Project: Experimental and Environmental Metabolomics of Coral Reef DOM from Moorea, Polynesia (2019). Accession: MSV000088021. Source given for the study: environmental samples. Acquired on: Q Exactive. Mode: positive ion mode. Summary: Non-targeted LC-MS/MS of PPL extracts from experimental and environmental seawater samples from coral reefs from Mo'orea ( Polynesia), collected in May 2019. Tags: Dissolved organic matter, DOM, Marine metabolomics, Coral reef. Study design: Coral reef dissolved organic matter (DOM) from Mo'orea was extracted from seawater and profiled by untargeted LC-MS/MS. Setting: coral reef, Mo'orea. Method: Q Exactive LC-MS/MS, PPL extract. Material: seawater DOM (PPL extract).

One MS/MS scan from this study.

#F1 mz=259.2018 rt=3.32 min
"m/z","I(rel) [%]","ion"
"259.203","100","C13H27N2O3+ precursor"
"242.175","71","C13H24NO3+ loss of NH3"
"114.092","64","C6H12NO+"
"146.118","35","C7H16NO2+"
"100.112","18","C6H14N+"
"129.091","15","C7H13O2+"
"227.176","8","C12H23N2O2+ loss of CH4O"
"96.081","5","C6H10N+"
"97.065","5","C6H9O+"
"209.165","4","C12H21N2O+ loss of CH6O2"
"156.066","4",""
"125.060","4","C7H9O2+"
"79.054","4","C6H7+"
"111.044","4","C6H7O2+"
"101.060","3","C5H9O2+"
"135.081","3","C9H11O+"
"139.076","3","C8H11O2+"
"95.049","3",""
"181.086","3",""
"123.081","3",""
"241.191","3",""
"177.091","3",""

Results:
F1 (259.2018): C13H27N2O3+; most likely C13H26N2O3 as [M+H]+. No structure assigned. Confidence 0.99.
